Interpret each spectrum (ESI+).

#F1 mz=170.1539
97.1016 100 C7H13+
83.0861 55 C6H11+
170.1538 49 C10H20NO+ (precursor)
125.0962 32 C8H13O+
107.0858 25 C8H11+
81.0705 18 C6H9+
79.0548 17 C6H7+
93.0703 6 C7H9+
83.0497 5 C5H7O+
98.1048 4
111.0807 4
135.0804 3
101.0964 3
153.0909 2
91.0547 2
Interpretation: The ion is C10H20NO+. It comes off at 168 s.

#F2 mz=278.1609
278.1609 100 C13H20N5O2+ (precursor)
136.0618 22 C5H6N5+
260.1505 14 C13H18N5O+
149.0233 3
99.0445 3 C5H7O2+
178.0725 3 C7H8N5O+
164.0566 3 C6H6N5O+
109.0651 3 C7H9O+
261.1564 2
95.0498 2 C6H7O+
123.0805 2 C8H11O+
81.0706 2 C6H9+
111.0808 2 C7H11O+
107.0859 2 C8H11+
149.0980 2
207.1384 2
103.0392 2
261.1158 1
158.9967 1
135.0807 1 C9H11O+
95.0861 1 C7H11+
97.0652 1 C6H9O+
225.0929 1
221.0804 1
151.0755 1 C9H11O2+
101.0610 1
147.1188 1
98.9768 1
Interpretation: Level 4: C13H20N5O2+. It comes off at 120 s.

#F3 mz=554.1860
149.0233 100 C8H5O3+
223.0600 51 C11H11O5+
297.0966 43 C14H17O7+
205.0495 20 C11H9O4+
519.1491 10 C25H27O12+
150.0266 10
298.0999 8
181.0494 7 C9H9O4+
184.0733 7
224.0633 7
75.0447 6 C3H7O2+
427.1017 5 C22H19O9+
279.0859 5 C14H15O6+
89.0602 4 C4H9O2+
520.1523 3
206.0527 3
133.0860 2
Interpretation: C25H32NO13+; most likely C25H28O13 as [M+NH4]+. No structure assigned. Class: Carboxylic acids and derivatives. It comes off at 177 s.

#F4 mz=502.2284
245.1382 100 C12H21O5+
149.0234 78 C8H5O3+
223.0601 49 C11H11O5+
189.1121 37 C9H17O4+
125.0963 37 C8H13O+
89.0603 32 C4H9O2+
467.1909 25 C23H31O10+
227.1276 21 C12H19O4+
97.1017 20 C7H13+
133.0860 17 C6H13O3+
246.1418 14
87.0446 10 C4H7O2+
107.0858 10 C8H11+
171.1016 9 C9H15O3+
468.1940 8
153.0908 7 C9H13O2+
150.0267 7
99.0445 7 C5H7O2+
393.1544 7 C20H25O8+
135.0806 7 C9H11O+
224.0633 6
83.0861 6 C6H11+
75.0447 5 C3H7O2+
177.1124 5 C8H17O4+
81.0705 5 C6H9+
170.1178 5 C9H16NO2+
109.0651 5 C7H9O+
95.0860 5 C7H11+
Interpretation: C23H36NO11+; most likely C23H32O11 as [M+NH4]+. No structure assigned. It comes off at 210 s.

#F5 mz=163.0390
163.0389 100 C9H7O3+ (precursor)
135.0442 20 C8H7O2+
107.0494 4 C7H7O+
79.0548 3 C6H7+
105.0339 3 C7H5O+
139.9821 3
131.0491 2
95.0496 2
136.0474 2
119.0856 1
123.0806 1
116.9664 1
103.0545 1
107.0858 1
93.0703 1
105.0702 1
147.0804 1
145.1013 1
91.0547 1
135.0801 1
Interpretation: The ion is C9H7O3+. It comes off at 145 s.

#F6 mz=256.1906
256.1905 100 C14H26NO3+ (precursor)
111.0807 64 C7H11O+
238.1799 18 C14H24NO2+
99.0444 13 C5H7O2+
125.0962 10 C8H13O+
95.0496 9 C6H7O+
221.1534 7 C14H21O2+
141.0909 7 C8H13O2+
221.1173 6
101.0601 6 C5H9O2+
123.0806 6 C8H11O+
228.1955 5 C13H26NO2+
163.1117 5 C11H15O+
181.1222 5 C11H17O2+
81.0704 5 C6H9+
85.0653 5 C5H9O+
95.0860 5 C7H11+
121.1013 5 C9H13+
109.0651 5 C7H9O+
97.0652 5 C6H9O+
93.0704 5 C7H9+
127.0755 5 C7H11O2+
239.1275 4
107.0859 4 C8H11+
102.0917 4
153.0909 4 C9H13O2+
139.1117 4 C9H15O+
99.0809 4 C6H11O+
Interpretation: The ion is C14H26NO3+. It comes off at 135 s.

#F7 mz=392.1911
213.1121 100 C11H17O4+
167.0703 66 C9H11O3+
163.0753 37 C10H11O2+
195.1016 35 C11H15O3+
149.0234 33 C8H5O3+
258.1699 21 C13H24NO4+
214.1152 16
107.0496 11 C7H7O+
168.0736 7
259.1731 7
135.0806 7 C9H11O+
150.0268 6
196.1052 5
231.0649 4
164.0787 4
214.1434 4 C11H20NO3+
85.0290 4 C4H5O2+
167.0339 4
196.1325 2
203.0703 2
347.1672 2
137.0600 2
Interpretation: The ion is C17H30NO9+. It comes off at 110 s.

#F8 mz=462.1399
149.0233 100 C8H5O3+
205.0495 41 C11H9O4+
297.0966 39 C14H17O7+
223.0600 23 C11H11O5+
427.1021 19 C22H19O9+
150.0267 10
298.1000 8
279.0862 7 C14H15O6+
428.1053 6
206.0529 6
75.0447 5 C3H7O2+
224.0633 3
353.0651 3
125.0962 3
445.1129 2
389.2501 2
109.0651 2
99.0445 2
Interpretation: C22H24NO10+; most likely C22H20O10 as [M+NH4]+. No structure assigned. It comes off at 218 s.

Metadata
Listed for the study as a whole: Homo sapiens, environmental samples
Mass spectrometer: Orbitrap (Q-Exactive)
Preparation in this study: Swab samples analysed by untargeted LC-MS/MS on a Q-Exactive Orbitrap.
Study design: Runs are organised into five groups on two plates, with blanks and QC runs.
Material: swab
Accession: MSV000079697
